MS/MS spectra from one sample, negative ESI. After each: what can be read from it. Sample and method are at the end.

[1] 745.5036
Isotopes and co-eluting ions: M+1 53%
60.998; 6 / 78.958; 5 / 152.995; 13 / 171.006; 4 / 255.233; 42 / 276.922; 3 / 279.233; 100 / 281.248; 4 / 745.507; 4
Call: Lipid: PG 16:0_18:2 (C40H75O10P, [M-H]-). Double-bond positions are not determined. RT 9.2 min.
Peak formulas, by exact mass: 745.507 = C40H74O10P- (precursor); 279.233 = C18H31O2-; 255.233 = C16H31O2-

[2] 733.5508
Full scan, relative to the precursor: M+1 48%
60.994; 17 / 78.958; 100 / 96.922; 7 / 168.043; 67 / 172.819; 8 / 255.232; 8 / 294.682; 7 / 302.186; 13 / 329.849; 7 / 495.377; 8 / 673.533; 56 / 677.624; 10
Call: SM 33:1;O2, C38H77N2O6P, [M+HCOO]-; sphingomyelin by its class-specific fragments. Sum composition; the individual chains are not resolved. RT 9.2 min.
Peak formulas, by exact mass: 673.533 = C37H74N2O6P- (loss of C2H4O2); 168.043 = C8H8O4-•; 60.994 = CHO3-

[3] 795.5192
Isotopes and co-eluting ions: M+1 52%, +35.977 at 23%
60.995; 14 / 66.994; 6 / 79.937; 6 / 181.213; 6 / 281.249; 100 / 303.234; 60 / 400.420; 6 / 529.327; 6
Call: Best ion formula, uncertain: C44H76O10P-. RT 8.5 min.
Peak formulas, by exact mass: 303.234 = C20H31O2-; 281.249 = C18H33O2-

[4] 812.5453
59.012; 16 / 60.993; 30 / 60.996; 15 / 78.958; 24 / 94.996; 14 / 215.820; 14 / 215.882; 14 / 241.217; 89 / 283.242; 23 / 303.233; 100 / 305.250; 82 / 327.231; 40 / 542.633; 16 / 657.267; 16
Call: Ion formula C44H79NO10P-; adduct and structure open. Likely class: Glycerophospholipids. RT 9.2 min.
Peak formulas, by exact mass: 327.231 = C15H36O5P-; 305.250 = C20H33O2-; 303.233 = C20H31O2-; 241.217 = C15H29O2-; 60.993 = CHO3-

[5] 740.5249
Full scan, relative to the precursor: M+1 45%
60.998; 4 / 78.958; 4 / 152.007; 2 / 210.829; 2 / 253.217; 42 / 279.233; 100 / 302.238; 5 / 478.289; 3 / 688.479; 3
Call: C41H75NO8P-; most likely C41H76NO8P as [M-H]-. No structure assigned. Likely class: Glycerophospholipids. RT 9.1 min.
Peak formulas, by exact mass: 279.233 = C18H31O2-; 253.217 = C16H29O2-

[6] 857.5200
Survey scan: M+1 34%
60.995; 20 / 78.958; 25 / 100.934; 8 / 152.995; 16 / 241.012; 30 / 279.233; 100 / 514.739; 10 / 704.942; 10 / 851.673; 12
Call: PI 18:2_18:2, C45H79O13P, [M-H]-; phosphatidylinositol by its class-specific fragments. RT 8.5 min.
Peak formulas, by exact mass: 279.233 = C18H31O2-; 241.012 = C6H10O8P-

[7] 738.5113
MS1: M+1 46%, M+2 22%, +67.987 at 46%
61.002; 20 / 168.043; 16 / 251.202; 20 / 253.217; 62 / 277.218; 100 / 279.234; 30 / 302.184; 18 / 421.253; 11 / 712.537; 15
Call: C41H73NO8P-; most likely C41H74NO8P as [M-H]-. No structure assigned. RT 8.5 min.
Peak formulas, by exact mass: 421.253 = C24H38O4P-; 279.234 = C18H31O2-; 277.218 = C18H29O2-; 253.217 = C16H29O2-; 251.202 = C16H27O2-; 168.043 = C8H8O4-•
Structure candidates for C41H74NO8P [M-H]-, most likely first: CCC=CCC=CCC=CCCCCCCCC(=O)OC(COC(=O)CCCCCCCC=CCCCCCC)COP(=O)(O)OCCN(C)C 23%; CCC=CCC=CCC=CCCCCCCCC(=O)OCC(COP(=O)(O)OCCN(C)C)OC(=O)CCCCCCCC=CCCCCCC 16%; something else 61%

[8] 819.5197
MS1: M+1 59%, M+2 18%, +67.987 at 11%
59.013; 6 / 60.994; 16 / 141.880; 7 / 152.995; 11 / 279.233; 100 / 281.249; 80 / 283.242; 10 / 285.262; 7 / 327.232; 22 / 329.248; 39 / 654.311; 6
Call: PG 40:7, C46H77O10P, [M-H]-; phosphatidylglycerol (or its isomer BMP) by its class-specific fragments. Only the total of carbons and double bonds is known. RT 8.2 min.
Peak formulas, by exact mass: 327.232 = C15H36O5P-; 281.249 = C18H33O2-; 279.233 = C18H31O2-; 60.994 = CHO3-

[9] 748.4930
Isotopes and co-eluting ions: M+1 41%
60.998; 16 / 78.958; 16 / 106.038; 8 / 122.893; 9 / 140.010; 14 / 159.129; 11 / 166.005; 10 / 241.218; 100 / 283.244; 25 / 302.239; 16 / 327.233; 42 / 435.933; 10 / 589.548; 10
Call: C42H71NO8P-; most likely C42H72NO8P as [M-H]-. No structure assigned. Likely class: Glycerophospholipids. RT 9.2 min.
Peak formulas, by exact mass: 283.244 = C21H31-; 241.218 = C15H29O2-

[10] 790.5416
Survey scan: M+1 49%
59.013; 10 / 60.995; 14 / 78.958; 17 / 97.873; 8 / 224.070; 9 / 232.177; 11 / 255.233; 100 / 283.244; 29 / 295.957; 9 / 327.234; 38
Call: C45H77NO8P-; most likely C45H78NO8P as [M-H]-. No structure assigned. RT 9.4 min.
Peak formulas, by exact mass: 327.234 = C22H31O2-; 283.244 = C21H31-; 255.233 = C16H31O2-; 224.070 = C7H15NO5P-
Structure candidates for C45H78NO8P [M-H]-, most likely first: PE-NMe2(16:0/22:6(4Z,7Z,10Z,13Z,16Z,19Z)), CCC=CCC=CCC=CCC=CCC=CCC=CCCC(=O)OC(COC(=O)CCCCCCCCCCCCCCC)COP(=O)(O)OCCN(C)C 22%; PE-NMe2(22:6(4Z,7Z,10Z,13Z,16Z,19Z)/16:0), CCC=CCC=CCC=CCC=CCC=CCC=CCCC(=O)OCC(COP(=O)(O)OCCN(C)C)OC(=O)CCCCCCCCCCCCCCC 17%; something else 61%

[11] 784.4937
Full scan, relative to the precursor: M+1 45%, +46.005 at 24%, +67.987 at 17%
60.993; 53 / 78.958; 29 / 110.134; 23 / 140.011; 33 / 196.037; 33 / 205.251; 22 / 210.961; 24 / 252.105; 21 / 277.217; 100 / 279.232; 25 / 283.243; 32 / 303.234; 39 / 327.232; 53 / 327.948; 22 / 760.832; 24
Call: Fragments are those of a phosphatidylethanolamine. Mass fits PE 18:3_22:6, C45H72NO8P, as [M-H]-. RT 8.4 min.
Peak formulas, by exact mass: 327.232 = C15H36O5P-; 303.234 = C20H31O2-; 283.243 = C21H31-; 277.217 = C18H29O2-; 252.105 = C16H14NO2-; 196.037 = C9H8O5-•; 60.993 = CHO3-

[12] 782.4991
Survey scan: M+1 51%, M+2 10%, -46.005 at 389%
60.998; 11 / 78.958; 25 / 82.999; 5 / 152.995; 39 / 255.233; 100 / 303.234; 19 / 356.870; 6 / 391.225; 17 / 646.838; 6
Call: Ion formula C42H73NO10P-; adduct and structure open. Likely class: Glycerophospholipids. RT 9.3 min.
Peak formulas, by exact mass: 391.225 = C19H36O6P-; 303.234 = C20H31O2-; 255.233 = C16H31O2-; 82.999 = H3O5-

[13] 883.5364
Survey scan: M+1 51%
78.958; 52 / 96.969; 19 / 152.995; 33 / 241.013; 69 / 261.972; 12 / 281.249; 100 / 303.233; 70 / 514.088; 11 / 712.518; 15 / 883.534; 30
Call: Lipid: PI 18:1_20:4 (C47H81O13P, [M-H]-). RT 9.0 min.
Peak formulas, by exact mass: 883.534 = C47H80O13P- (precursor); 712.518 = C40H72O10-•; 303.233 = C20H31O2-; 281.249 = C18H33O2-; 241.013 = C6H10O8P-

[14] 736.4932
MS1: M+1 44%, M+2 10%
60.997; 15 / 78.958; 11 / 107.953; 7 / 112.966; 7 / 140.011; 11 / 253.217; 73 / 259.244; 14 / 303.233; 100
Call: [M-H]- of PE 16:1_20:4, C41H72NO8P (rule-based lipid annotation). Double-bond positions are not determined. RT 9.1 min.
Peak formulas, by exact mass: 303.233 = C20H31O2-; 259.244 = C19H31-; 253.217 = C16H29O2-; 140.011 = C6H4O4-•

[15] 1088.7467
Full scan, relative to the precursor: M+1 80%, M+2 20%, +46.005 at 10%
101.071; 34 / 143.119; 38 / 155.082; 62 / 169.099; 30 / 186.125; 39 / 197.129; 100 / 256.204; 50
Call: No annotation. RT 8.4 min.

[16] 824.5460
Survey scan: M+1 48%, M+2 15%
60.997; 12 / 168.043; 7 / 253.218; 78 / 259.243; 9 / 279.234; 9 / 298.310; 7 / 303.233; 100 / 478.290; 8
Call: C45H79NO10P-; most likely C44H78NO8P as [M+HCOO]-. No structure assigned. RT 8.8 min.
Peak formulas, by exact mass: 303.233 = C20H31O2-; 279.234 = C18H31O2-; 253.218 = C16H29O2-; 168.043 = C4H11NO4P-

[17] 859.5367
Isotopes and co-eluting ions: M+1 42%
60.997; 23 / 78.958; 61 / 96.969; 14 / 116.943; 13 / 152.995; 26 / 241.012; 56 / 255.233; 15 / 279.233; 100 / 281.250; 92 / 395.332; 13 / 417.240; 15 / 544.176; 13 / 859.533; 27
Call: Head-group and chain ions give phosphatidylinositol: PI 18:1_18:2, C45H81O13P, [M-H]-. RT 9.3 min.
Peak formulas, by exact mass: 859.533 = C45H80O13P- (precursor); 281.250 = C18H33O2-; 279.233 = C18H31O2-; 255.233 = C16H31O2-; 241.012 = C6H10O8P-

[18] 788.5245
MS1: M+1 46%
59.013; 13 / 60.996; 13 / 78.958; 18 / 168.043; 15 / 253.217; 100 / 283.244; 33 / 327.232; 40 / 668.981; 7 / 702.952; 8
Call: C45H75NO8P-; most likely C45H76NO8P as [M-H]-. No structure assigned. Likely class: Glycerophospholipids. RT 8.7 min.
Peak formulas, by exact mass: 327.232 = C15H36O5P-; 283.244 = C21H31-; 253.217 = C16H29O2-; 168.043 = C4H11NO4P-
Structure candidates for C45H76NO8P [M-H]-, most likely first: CCC=CCC=CCC=CCC=CCC=CCC=CCCC(=O)OC(COC(=O)CCCCCCCC=CCCCCCC)COP(=O)(O)OCCN(C)C 25%; CCC=CCC=CCC=CCC=CCC=CCC=CCCC(=O)OCC(COP(=O)(O)OCCN(C)C)OC(=O)CCCCCCCC=CCCCCCC 20%; something else 55%

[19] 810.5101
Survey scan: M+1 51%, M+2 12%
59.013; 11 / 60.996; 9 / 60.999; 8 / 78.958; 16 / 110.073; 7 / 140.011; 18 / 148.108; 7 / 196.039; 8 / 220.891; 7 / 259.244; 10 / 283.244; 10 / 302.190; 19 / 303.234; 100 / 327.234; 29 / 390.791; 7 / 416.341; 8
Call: Lipid: PE 20:4_22:6 (C47H74NO8P, [M-H]-). Chain lengths come from the fragments; sn-positions and double-bond positions are open. RT 8.7 min.
Peak formulas, by exact mass: 416.341 = C23H46NO5-; 327.234 = C22H31O2-; 303.234 = C20H31O2-; 302.190 = C15H29NO3P-; 283.244 = C21H31-; 259.244 = C19H31-; 196.039 = C5H11NO5P-; 140.011 = C6H4O4-•

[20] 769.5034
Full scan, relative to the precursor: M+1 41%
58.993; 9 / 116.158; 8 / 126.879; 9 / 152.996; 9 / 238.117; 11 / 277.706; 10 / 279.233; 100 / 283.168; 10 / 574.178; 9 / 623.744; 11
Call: [M-H]- of PG 18:2_18:2, C42H75O10P (rule-based lipid annotation). RT 8.7 min.
Peak formulas, by exact mass: 283.168 = C12H28O5P-; 279.233 = C18H31O2-; 152.996 = C3H6O5P-

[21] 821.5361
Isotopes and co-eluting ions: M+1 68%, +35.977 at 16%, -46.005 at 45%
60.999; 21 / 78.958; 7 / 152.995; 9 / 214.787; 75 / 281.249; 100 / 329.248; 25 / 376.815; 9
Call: Lipid: PG 18:1_22:5 (C46H79O10P, [M-H]-). RT 8.9 min.
Peak formulas, by exact mass: 329.248 = C22H33O2-; 281.249 = C18H33O2-

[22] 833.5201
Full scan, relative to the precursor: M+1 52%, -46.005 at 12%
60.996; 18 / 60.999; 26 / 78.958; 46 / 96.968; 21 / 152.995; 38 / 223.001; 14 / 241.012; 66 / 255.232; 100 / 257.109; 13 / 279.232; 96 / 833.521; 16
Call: phosphatidylinositol; PI 16:0_18:2; C43H79O13P; [M-H]-. RT 9.3 min.
Peak formulas, by exact mass: 833.521 = C43H78O13P- (precursor); 241.012 = C6H10O8P-; 223.001 = C6H8O7P-

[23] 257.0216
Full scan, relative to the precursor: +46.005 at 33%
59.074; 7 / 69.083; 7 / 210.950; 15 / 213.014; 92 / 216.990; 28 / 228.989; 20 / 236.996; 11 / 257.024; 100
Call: No annotation. RT 8.4 min.

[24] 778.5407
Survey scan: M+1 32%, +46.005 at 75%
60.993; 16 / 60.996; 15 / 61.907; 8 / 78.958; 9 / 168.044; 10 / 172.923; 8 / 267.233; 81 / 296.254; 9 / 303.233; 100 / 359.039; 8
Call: Ion formula C44H77NO8P-; adduct and structure open. Another ion of the same compound would help confirm this. RT 9.3 min.
Peak formulas, by exact mass: 303.233 = C20H31O2-; 267.233 = C17H31O2-; 168.044 = C4H11NO4P-; 60.993 = CHO3-

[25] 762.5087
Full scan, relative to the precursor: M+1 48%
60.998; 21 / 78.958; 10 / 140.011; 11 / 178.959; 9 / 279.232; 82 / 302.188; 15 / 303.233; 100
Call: phosphatidylethanolamine; PE 18:2_20:4; C43H74NO8P; [M-H]-. Chain lengths come from the fragments; sn-positions and double-bond positions are open. RT 9.2 min.
Peak formulas, by exact mass: 303.233 = C20H31O2-; 140.011 = C6H4O4-•

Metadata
Source: Mus musculus
Instrument: Thermo Q Exactive HF-X Orbitrap
Extract: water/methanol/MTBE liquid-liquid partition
Material: liver
Strain: C57BL/6J
Genotype: wild type
Method: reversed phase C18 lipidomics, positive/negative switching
This injection: experimental factor(s): p53 +/+
Title: p53 K316P mutation results in increased liver triglyceride levels and increased rates of de novo lipogenesis.
